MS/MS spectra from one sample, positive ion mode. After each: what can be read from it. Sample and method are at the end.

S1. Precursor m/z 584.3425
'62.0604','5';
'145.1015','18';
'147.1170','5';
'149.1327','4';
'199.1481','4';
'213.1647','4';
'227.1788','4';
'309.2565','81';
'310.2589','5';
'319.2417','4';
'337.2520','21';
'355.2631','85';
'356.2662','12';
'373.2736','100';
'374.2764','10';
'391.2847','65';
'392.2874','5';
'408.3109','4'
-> Likely formula C30H46O10 ([M+NH4]+, ion C30H50NO10+). Confidence 0.95. RT = 4.7 min.
Peaks:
m/z 408.3109 C24H42NO4+ (loss of C6H8O6)
m/z 391.2847 C24H39O4+ (loss of C6H11NO6)
m/z 373.2736 C24H37O3+
m/z 355.2631 C24H35O2+
m/z 309.2565 C23H33+
m/z 149.1327 C11H17+
m/z 147.1170 C11H15+
m/z 145.1015 C11H13+

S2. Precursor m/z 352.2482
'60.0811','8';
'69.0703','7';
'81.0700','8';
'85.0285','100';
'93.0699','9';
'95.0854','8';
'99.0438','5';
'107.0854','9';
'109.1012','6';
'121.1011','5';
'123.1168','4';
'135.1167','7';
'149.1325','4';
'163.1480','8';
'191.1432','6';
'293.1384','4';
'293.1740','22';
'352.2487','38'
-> CAR 13:3, C20H33NO4, [M+H]+; acylcarnitine by its class-specific fragments. RT = 4.7 min.
Peaks:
m/z 352.2487 precursor
m/z 293.1740 C17H25O4+ (loss of C3H9N)
m/z 191.1432 C13H19O+ (loss of C7H15NO3)
m/z 163.1480 C12H19+ (loss of C8H15NO4)
m/z 135.1167 C10H15+
m/z 121.1011 C9H13+
m/z 109.1012 C8H13+
m/z 107.0854 C8H11+
m/z 99.0438 C5H7O2+
m/z 95.0854 C7H11+
m/z 93.0699 C7H9+
m/z 85.0285 C4H5O2+
m/z 81.0700 C6H9+
m/z 69.0703 C5H9+
m/z 60.0811 C3H10N+

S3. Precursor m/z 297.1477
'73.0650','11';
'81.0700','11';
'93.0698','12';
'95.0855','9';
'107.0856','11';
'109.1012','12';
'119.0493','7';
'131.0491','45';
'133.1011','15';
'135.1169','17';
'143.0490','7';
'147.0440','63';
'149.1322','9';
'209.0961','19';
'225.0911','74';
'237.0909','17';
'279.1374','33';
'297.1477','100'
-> Ion formula probably C19H21O3+. Confidence 0.59. RT = 4.7 min.
Peaks:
m/z 297.1477 precursor
m/z 279.1374 C19H19O2+ (loss of H2O)
m/z 237.0909 C16H13O2+ (loss of C3H8O)
m/z 225.0911 C15H13O2+ (loss of C4H8O)
m/z 209.0961 C15H13O+ (loss of C4H8O2)
m/z 149.1322 C11H17+ (loss of C8H4O3)
m/z 147.0440 C9H7O2+ (loss of C10H14O)
m/z 143.0490 C10H7O+ (loss of C9H14O2)
m/z 135.1169 C10H15+ (loss of C9H6O3)
m/z 133.1011 C10H13+ (loss of C9H8O3)
m/z 131.0491 C9H7O+ (loss of C10H14O2)
m/z 119.0493 C8H7O+ (loss of C11H14O2)
m/z 109.1012 C8H13+ (loss of C11H8O3)
m/z 107.0856 C8H11+ (loss of C11H10O3)
m/z 95.0855 C7H11+
m/z 93.0698 C7H9+
m/z 81.0700 C6H9+
m/z 73.0650 C4H9O+

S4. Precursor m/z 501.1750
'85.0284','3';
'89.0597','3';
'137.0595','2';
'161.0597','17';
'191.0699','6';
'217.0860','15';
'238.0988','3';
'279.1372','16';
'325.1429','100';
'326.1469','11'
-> Ion formula probably C26H29O10+. Confidence 0.81. RT = 4.7 min.
Peaks:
m/z 325.1429 C20H21O4+ (loss of C6H8O6)
m/z 279.1372 C19H19O2+
m/z 217.0860 C13H13O3+
m/z 191.0699 C11H11O3+
m/z 161.0597 C10H9O2+

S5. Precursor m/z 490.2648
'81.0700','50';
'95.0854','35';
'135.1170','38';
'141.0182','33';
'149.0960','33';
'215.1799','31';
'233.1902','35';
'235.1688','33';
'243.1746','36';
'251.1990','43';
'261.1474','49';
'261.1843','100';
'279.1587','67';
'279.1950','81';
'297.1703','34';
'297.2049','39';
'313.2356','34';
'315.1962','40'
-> Likely formula C23H36O10 ([M+NH4]+, ion C23H40NO10+). Confidence 0.96. RT = 4.7 min.
Peaks:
m/z 315.1962 C20H27O3+ (loss of C3H13NO7)
m/z 297.2049 C17H29O4+ (loss of C6H11NO6)
m/z 297.1703 C16H25O5+ (loss of C7H15NO5)
m/z 279.1950 C17H27O3+
m/z 279.1587 C16H23O4+
m/z 261.1843 C17H25O2+
m/z 261.1474 C16H21O3+
m/z 243.1746 C17H23O+
m/z 235.1688 C15H23O2+
m/z 233.1902 C16H25O+
m/z 215.1799 C16H23+
m/z 149.0960 C10H13O+
m/z 141.0182 C6H5O4+
m/z 135.1170 C10H15+
m/z 95.0854 C7H11+
m/z 81.0700 C6H9+

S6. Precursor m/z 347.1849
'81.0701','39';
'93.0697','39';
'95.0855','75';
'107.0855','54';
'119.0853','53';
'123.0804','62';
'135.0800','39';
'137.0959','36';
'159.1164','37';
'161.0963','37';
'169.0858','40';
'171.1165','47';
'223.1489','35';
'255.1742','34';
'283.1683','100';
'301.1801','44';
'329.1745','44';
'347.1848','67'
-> Ion formula C20H27O5+; adduct and structure open. Confidence 1.00. RT = 4.7 min.
Peaks:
m/z 347.1848 precursor
m/z 329.1745 C20H25O4+ (loss of H2O)
m/z 301.1801 C19H25O3+ (loss of CH2O2)
m/z 283.1683 C19H23O2+ (loss of CH2O2 + H2O)
m/z 255.1742 C18H23O+ (loss of C2H4O4)
m/z 223.1489 C17H19+ (loss of C3H8O5)
m/z 171.1165 C13H15+ (loss of C7H12O5)
m/z 169.0858 C9H13O3+ (loss of C11H14O2)
m/z 161.0963 C11H13O+ (loss of C9H14O4)
m/z 159.1164 C12H15+ (loss of C8H12O5)
m/z 137.0959 C9H13O+
m/z 135.0800 C9H11O+
m/z 123.0804 C8H11O+
m/z 119.0853 C9H11+
m/z 107.0855 C8H11+
m/z 95.0855 C7H11+
m/z 93.0697 C7H9+
m/z 81.0701 C6H9+

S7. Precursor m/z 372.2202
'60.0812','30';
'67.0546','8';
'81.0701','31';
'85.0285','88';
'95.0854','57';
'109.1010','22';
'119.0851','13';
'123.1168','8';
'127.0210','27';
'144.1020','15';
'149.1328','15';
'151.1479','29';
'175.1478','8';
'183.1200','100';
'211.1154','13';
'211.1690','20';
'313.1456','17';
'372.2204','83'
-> Level 4: C19H33NO4S | [M+H]+. RT = 4.7 min.
Peaks:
m/z 372.2204 precursor
m/z 313.1456 C16H25O4S+ (loss of C3H9N)
m/z 211.1690 C13H23O2+ (loss of C6H11NO2S)
m/z 211.1154 C12H19OS+ (loss of C7H15NO3)
m/z 183.1200 C11H19S+ (loss of C8H15NO4)
m/z 175.1478 C13H19+ (loss of C6H15NO4S)
m/z 151.1479 C11H19+
m/z 149.1328 C11H17+
m/z 144.1020 C7H14NO2+
m/z 127.0210 C6H7OS+
m/z 123.1168 C9H15+
m/z 119.0851 C9H11+
m/z 109.1010 C8H13+
m/z 95.0854 C7H11+
m/z 85.0285 C4H5O2+
m/z 81.0701 C6H9+
m/z 67.0546 C5H7+
m/z 60.0812 C3H10N+

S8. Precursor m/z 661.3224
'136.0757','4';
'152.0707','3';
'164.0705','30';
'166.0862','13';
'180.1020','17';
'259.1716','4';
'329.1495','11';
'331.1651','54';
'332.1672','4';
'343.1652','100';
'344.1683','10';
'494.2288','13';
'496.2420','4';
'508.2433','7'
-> Ion formula C36H45N4O8+; adduct and structure open. Confidence 0.99. RT = 4.8 min.
Peaks:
m/z 508.2433 C28H34N3O6+ (loss of C8H11NO2)
m/z 496.2420 C27H34N3O6+ (loss of C9H11NO2)
m/z 494.2288 C27H32N3O6+ (loss of C9H13NO2)
m/z 343.1652 C19H23N2O4+
m/z 331.1651 C18H23N2O4+
m/z 329.1495 C18H21N2O4+
m/z 180.1020 C10H14NO2+
m/z 166.0862 C9H12NO2+
m/z 164.0705 C9H10NO2+

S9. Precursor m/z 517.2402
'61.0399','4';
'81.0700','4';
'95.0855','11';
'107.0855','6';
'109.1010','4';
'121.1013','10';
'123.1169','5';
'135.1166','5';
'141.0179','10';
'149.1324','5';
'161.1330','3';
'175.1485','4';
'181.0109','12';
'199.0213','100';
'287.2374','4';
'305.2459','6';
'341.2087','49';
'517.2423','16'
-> Likely formula C26H38O9 ([M+Na]+, ion C26H38NaO9+). Confidence 0.92. RT = 4.8 min.
Peaks:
m/z 517.2423 precursor
m/z 341.2087 C20H30NaO3+ (loss of C6H8O6)
m/z 305.2459 C18H34NaO2+
m/z 287.2374 C20H31O+
m/z 199.0213 C6H8NaO6+
m/z 181.0109 C6H6NaO5+
m/z 149.1324 C11H17+
m/z 141.0179 C6H5O4+
m/z 135.1166 C10H15+
m/z 123.1169 C9H15+
m/z 121.1013 C9H13+
m/z 109.1010 C8H13+
m/z 107.0855 C8H11+
m/z 95.0855 C7H11+
m/z 81.0700 C6H9+

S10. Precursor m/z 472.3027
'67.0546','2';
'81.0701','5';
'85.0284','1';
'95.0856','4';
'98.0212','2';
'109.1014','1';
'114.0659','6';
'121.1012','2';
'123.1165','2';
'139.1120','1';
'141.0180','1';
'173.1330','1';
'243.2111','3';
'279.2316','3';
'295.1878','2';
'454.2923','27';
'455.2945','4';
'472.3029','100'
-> Likely formula C26H43NO5 ([M+Na]+, ion C26H43NNaO5+). Confidence 0.92. RT = 4.8 min.
Peaks:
m/z 472.3029 precursor
m/z 454.2923 C26H41NNaO4+ (loss of H2O)
m/z 295.1878 C15H28NaO4+ (loss of C11H15NO)
m/z 279.2316 C18H31O2+ (loss of C8H12NNaO3)
m/z 243.2111 C18H27+
m/z 173.1330 C13H17+
m/z 141.0180 C6H5O4+
m/z 139.1120 C9H15O+
m/z 123.1165 C9H15+
m/z 121.1012 C9H13+
m/z 109.1014 C8H13+
m/z 98.0212 C2H5NNaO2+
m/z 95.0856 C7H11+
m/z 85.0284 C4H5O2+
m/z 81.0701 C6H9+
m/z 67.0546 C5H7+

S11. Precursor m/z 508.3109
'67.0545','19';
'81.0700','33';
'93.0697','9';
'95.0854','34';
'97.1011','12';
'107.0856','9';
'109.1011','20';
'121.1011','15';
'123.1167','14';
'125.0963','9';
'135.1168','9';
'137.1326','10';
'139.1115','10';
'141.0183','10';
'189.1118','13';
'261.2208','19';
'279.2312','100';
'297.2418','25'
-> Likely formula C24H42O10 ([M+NH4]+, ion C24H46NO10+). Likely class: Fatty Acyls. Confidence 0.97. RT = 4.8 min.
Chance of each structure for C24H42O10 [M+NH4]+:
12-Hydroxy-13-O-glucuronoside-octadec-9Z-enoate, CCCCCC(O)C(CC=CCCCCCCCC(=O)O)OC1OC(C(=O)O)C(O)C(O)C1O, p=0.11
12-O-Glucuronoside-13-hydroxyoctadec-9Z-enoate, CCCCCC(OC1OC(C(=O)O)C(O)C(O)C1O)C(O)CC=CCCCCCCCC(=O)O, p=0.11
9-Hydroxy-10-O-glucuronoside-12Z-octadecenoate, CCCCCC=CCC(OC1OC(C(=O)O)C(O)C(O)C1O)C(O)CCCCCCCC(=O)O, p=0.06
10-Hydroxy-octadec-12Z-enoate-9-glucuronide, CCCCCC=CCC(O)C(CCCCCCCC(=O)O)OC1OC(C(=O)O)C(O)C(O)C1O, p=0.04
none of these, p=0.68
Peaks:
m/z 297.2418 C18H33O3+
m/z 279.2312 C18H31O2+
m/z 261.2208 C18H29O+
m/z 189.1118 C9H17O4+
m/z 141.0183 C6H5O4+
m/z 139.1115 C9H15O+
m/z 137.1326 C10H17+
m/z 135.1168 C10H15+
m/z 125.0963 C8H13O+
m/z 123.1167 C9H15+
m/z 121.1011 C9H13+
m/z 109.1011 C8H13+
m/z 107.0856 C8H11+
m/z 97.1011 C7H13+
m/z 95.0854 C7H11+
m/z 93.0697 C7H9+
m/z 81.0700 C6H9+
m/z 67.0545 C5H7+

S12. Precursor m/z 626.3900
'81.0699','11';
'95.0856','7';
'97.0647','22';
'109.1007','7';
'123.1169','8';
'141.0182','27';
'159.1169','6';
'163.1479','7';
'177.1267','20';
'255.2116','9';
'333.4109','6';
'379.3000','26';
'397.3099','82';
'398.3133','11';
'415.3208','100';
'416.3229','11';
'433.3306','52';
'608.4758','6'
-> Likely formula C33H52O10 ([M+NH4]+, ion C33H56NO10+). Confidence 0.91. RT = 4.8 min.
Peaks:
m/z 433.3306 C27H45O4+ (loss of C6H11NO6)
m/z 415.3208 C27H43O3+
m/z 397.3099 C27H41O2+
m/z 255.2116 C19H27+
m/z 177.1267 C12H17O+
m/z 163.1479 C12H19+
m/z 159.1169 C12H15+
m/z 141.0182 C6H5O4+
m/z 123.1169 C9H15+
m/z 109.1007 C8H13+
m/z 97.0647 C6H9O+
m/z 95.0856 C7H11+
m/z 81.0699 C6H9+

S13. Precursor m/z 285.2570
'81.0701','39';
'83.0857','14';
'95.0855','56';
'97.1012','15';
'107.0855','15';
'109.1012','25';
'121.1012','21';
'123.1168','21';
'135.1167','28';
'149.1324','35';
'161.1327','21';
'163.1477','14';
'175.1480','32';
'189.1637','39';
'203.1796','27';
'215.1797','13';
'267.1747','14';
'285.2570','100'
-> Ion formula C21H33+; adduct and structure open. Confidence 1.00. RT = 4.8 min.
Chance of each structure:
pregnanediol, CC(O)C1CCC2C3CCC4CC(O)CCC4(C)C3CCC12C as [M+H-2H2O]+, p=0.45
5alpha-pregnene-3beta-ol, C=CC1CCC2C3CCC4CC(O)CCC4(C)C3CCC12C as [M+H-H2O]+, p=0.04
none of these, p=0.51
Peaks:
m/z 285.2570 precursor
m/z 215.1797 C16H23+ (loss of C5H10)
m/z 203.1796 C15H23+ (loss of C6H10)
m/z 189.1637 C14H21+ (loss of C7H12)
m/z 175.1480 C13H19+ (loss of C8H14)
m/z 163.1477 C12H19+ (loss of C9H14)
m/z 161.1327 C12H17+ (loss of C9H16)
m/z 149.1324 C11H17+ (loss of C10H16)
m/z 135.1167 C10H15+ (loss of C11H18)
m/z 123.1168 C9H15+ (loss of C12H18)
m/z 121.1012 C9H13+ (loss of C12H20)
m/z 109.1012 C8H13+ (loss of C13H20)
m/z 107.0855 C8H11+ (loss of C13H22)
m/z 97.1012 C7H13+ (loss of C14H20)
m/z 95.0855 C7H11+ (loss of C14H22)
m/z 83.0857 C6H11+
m/z 81.0701 C6H9+

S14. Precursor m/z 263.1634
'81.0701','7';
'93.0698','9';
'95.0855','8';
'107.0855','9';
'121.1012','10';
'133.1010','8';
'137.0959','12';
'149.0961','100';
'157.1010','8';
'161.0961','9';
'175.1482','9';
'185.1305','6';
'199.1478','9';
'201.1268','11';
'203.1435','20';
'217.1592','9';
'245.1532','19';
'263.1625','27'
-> Likely formula C16H22O3 ([M+H]+, ion C16H23O3+). Confidence 0.84. RT = 4.9 min.
Peaks:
m/z 263.1625 precursor
m/z 245.1532 C16H21O2+ (loss of H2O)
m/z 217.1592 C15H21O+ (loss of CH2O2)
m/z 203.1435 C14H19O+ (loss of C2H4O2)
m/z 201.1268 C14H17O+ (loss of C2H6O2)
m/z 199.1478 C15H19+ (loss of CH2O2 + H2O)
m/z 175.1482 C13H19+ (loss of C3H4O3)
m/z 161.0961 C11H13O+ (loss of C5H10O2)
m/z 157.1010 C12H13+ (loss of C4H10O3)
m/z 149.0961 C10H13O+ (loss of C6H10O2)
m/z 137.0959 C9H13O+ (loss of C7H10O2)
m/z 133.1010 C10H13+ (loss of C6H10O3)
m/z 121.1012 C9H13+ (loss of C7H10O3)
m/z 107.0855 C8H11+ (loss of C8H12O3)
m/z 95.0855 C7H11+ (loss of C9H12O3)
m/z 93.0698 C7H9+ (loss of C9H14O3)
m/z 81.0701 C6H9+ (loss of C10H14O3)

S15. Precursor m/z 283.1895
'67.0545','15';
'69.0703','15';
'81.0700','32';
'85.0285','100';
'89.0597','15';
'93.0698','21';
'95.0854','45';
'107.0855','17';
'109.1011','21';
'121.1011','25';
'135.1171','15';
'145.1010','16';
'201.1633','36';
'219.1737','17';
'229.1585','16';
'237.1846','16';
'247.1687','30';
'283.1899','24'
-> Ion formula C16H27O4+; adduct and structure open. Another ion of the same compound would help confirm this. Confidence 0.97. RT = 5.0 min.
Peaks:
m/z 283.1899 precursor
m/z 247.1687 C16H23O2+ (loss of 2 H2O)
m/z 237.1846 C15H25O2+ (loss of CH2O2)
m/z 229.1585 C16H21O+ (loss of 3 H2O)
m/z 219.1737 C15H23O+ (loss of CH2O2 + H2O)
m/z 201.1633 C15H21+ (loss of CH6O4)
m/z 145.1010 C11H13+ (loss of C5H14O4)
m/z 135.1171 C10H15+ (loss of C6H12O4)
m/z 121.1011 C9H13+ (loss of C7H14O4)
m/z 109.1011 C8H13+ (loss of C8H14O4)
m/z 107.0855 C8H11+ (loss of C8H16O4)
m/z 95.0854 C7H11+ (loss of C9H16O4)
m/z 93.0698 C7H9+ (loss of C9H18O4)
m/z 85.0285 C4H5O2+ (loss of C12H22O2)
m/z 81.0700 C6H9+
m/z 69.0703 C5H9+
m/z 67.0545 C5H7+

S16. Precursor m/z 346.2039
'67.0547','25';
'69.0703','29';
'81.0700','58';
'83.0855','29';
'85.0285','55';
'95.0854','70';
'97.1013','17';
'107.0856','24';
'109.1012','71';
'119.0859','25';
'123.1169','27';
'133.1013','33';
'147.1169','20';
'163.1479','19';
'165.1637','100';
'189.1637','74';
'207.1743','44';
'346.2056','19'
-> Ion formula C17H32NO4S+; adduct and structure open. Confidence 0.97. RT = 5.0 min.
Peaks:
m/z 346.2056 precursor
m/z 207.1743 C14H23O+ (loss of C3H9NO3S)
m/z 189.1637 C14H21+ (loss of C3H11NO4S)
m/z 165.1637 C12H21+ (loss of C5H11NO4S)
m/z 163.1479 C12H19+ (loss of C5H13NO4S)
m/z 147.1169 C11H15+ (loss of C6H17NO4S)
m/z 133.1013 C10H13+
m/z 123.1169 C9H15+
m/z 119.0859 C9H11+
m/z 109.1012 C8H13+
m/z 107.0856 C8H11+
m/z 97.1013 C7H13+
m/z 95.0854 C7H11+
m/z 85.0285 C4H5O2+
m/z 83.0855 C6H11+
m/z 81.0700 C6H9+
m/z 69.0703 C5H9+
m/z 67.0547 C5H7+

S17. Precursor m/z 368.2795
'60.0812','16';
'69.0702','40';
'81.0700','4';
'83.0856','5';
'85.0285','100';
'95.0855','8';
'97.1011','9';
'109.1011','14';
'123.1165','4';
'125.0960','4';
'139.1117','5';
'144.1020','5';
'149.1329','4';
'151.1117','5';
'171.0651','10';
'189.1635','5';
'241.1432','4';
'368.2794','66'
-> [M+H]+ of CAR 14:2, C21H37NO4 (rule-based lipid annotation). RT = 5.0 min.
Peaks:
m/z 368.2794 precursor
m/z 241.1432 C13H21O4+ (loss of C8H17N)
m/z 189.1635 C14H21+ (loss of C7H17NO4)
m/z 171.0651 C8H11O4+ (loss of C13H27N)
m/z 151.1117 C10H15O+
m/z 144.1020 C7H14NO2+
m/z 139.1117 C9H15O+
m/z 123.1165 C9H15+
m/z 109.1011 C8H13+
m/z 97.1011 C7H13+
m/z 95.0855 C7H11+
m/z 85.0285 C4H5O2+
m/z 83.0856 C6H11+
m/z 81.0700 C6H9+
m/z 69.0702 C5H9+
m/z 60.0812 C3H10N+

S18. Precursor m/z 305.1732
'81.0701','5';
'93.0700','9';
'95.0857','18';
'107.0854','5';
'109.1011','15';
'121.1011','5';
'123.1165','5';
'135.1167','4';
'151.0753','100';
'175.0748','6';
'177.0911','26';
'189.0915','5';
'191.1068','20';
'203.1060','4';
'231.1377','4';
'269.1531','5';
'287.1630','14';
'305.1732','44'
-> Ion formula C18H25O4+; adduct and structure open. Confidence 1.00. RT = 5.0 min.
Peaks:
m/z 305.1732 precursor
m/z 287.1630 C18H23O3+ (loss of H2O)
m/z 269.1531 C18H21O2+ (loss of 2 H2O)
m/z 231.1377 C15H19O2+ (loss of C3H6O2)
m/z 203.1060 C13H15O2+ (loss of C5H10O2)
m/z 191.1068 C12H15O2+ (loss of C6H10O2)
m/z 189.0915 C12H13O2+ (loss of C6H12O2)
m/z 177.0911 C11H13O2+ (loss of C7H12O2)
m/z 175.0748 C11H11O2+ (loss of C7H14O2)
m/z 151.0753 C9H11O2+ (loss of C9H14O2)
m/z 135.1167 C10H15+ (loss of C8H10O4)
m/z 123.1165 C9H15+ (loss of C9H10O4)
m/z 121.1011 C9H13+ (loss of C9H12O4)
m/z 109.1011 C8H13+ (loss of C10H12O4)
m/z 107.0854 C8H11+ (loss of C10H14O4)
m/z 95.0857 C7H11+
m/z 93.0700 C7H9+
m/z 81.0701 C6H9+

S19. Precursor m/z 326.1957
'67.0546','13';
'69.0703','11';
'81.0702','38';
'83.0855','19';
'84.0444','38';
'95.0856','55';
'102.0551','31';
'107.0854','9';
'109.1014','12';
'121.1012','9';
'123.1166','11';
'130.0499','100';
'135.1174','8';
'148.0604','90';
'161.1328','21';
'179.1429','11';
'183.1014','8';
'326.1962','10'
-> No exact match. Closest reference: 3-hydroxylauroyl glutamic acid, CCCCCCCCCC(O)CC(=O)NC(CCC(=O)O)C(=O)O ([M+H-H2O]+ 328.2118), shifted by -2.0157 (-H2). That gives C17H28NO5+. Treat the relationship as a lead only. RT = 5.0 min.
Peaks:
m/z 326.1962 precursor
m/z 179.1429 C12H19O+ (loss of C5H9NO4)
m/z 161.1328 C12H17+ (loss of C5H11NO5)
m/z 148.0604 C5H10NO4+ (loss of C12H18O)
m/z 135.1174 C10H15+ (loss of C7H13NO5)
m/z 130.0499 C5H8NO3+ (loss of C12H20O2)
m/z 123.1166 C9H15+
m/z 121.1012 C9H13+
m/z 109.1014 C8H13+
m/z 107.0854 C8H11+
m/z 102.0551 C4H8NO2+
m/z 95.0856 C7H11+
m/z 84.0444 C4H6NO+
m/z 83.0855 C6H11+
m/z 81.0702 C6H9+
m/z 69.0703 C5H9+
m/z 67.0546 C5H7+

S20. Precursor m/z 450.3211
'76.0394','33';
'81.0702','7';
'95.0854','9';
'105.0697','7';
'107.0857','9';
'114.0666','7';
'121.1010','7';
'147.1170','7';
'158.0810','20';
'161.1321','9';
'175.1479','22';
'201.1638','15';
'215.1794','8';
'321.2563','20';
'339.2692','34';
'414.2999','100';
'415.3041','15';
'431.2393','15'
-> Level 2: Glycoursodeoxycholic acid | C26H43NO5 | [M+H]+ | CC(CCC(=O)NCC(=O)O)C1CCC2C3C(O)CC4CC(O)CCC4(C)C3CCC12C. RT = 5.0 min.
Peaks:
m/z 414.2999 C26H40NO3+ (loss of 2 H2O)
m/z 339.2692 C24H35O+ (loss of C2H9NO4)
m/z 321.2563 C24H33+ (loss of C2H11NO5)
m/z 215.1794 C16H23+
m/z 201.1638 C15H21+
m/z 175.1479 C13H19+
m/z 161.1321 C12H17+
m/z 158.0810 C7H12NO3+
m/z 147.1170 C11H15+
m/z 121.1010 C9H13+
m/z 107.0857 C8H11+
m/z 105.0697 C8H9+
m/z 95.0854 C7H11+
m/z 81.0702 C6H9+
m/z 76.0394 C2H6NO2+

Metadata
Source: Homo sapiens
MS platform: Q Exactive
Preparation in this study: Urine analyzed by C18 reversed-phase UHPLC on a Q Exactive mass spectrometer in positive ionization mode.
Clinical group: healthy
Method: C18 RP-UHPLC positive mode, Q Exactive
Material: urine
Project: SEED Grants - - Urine
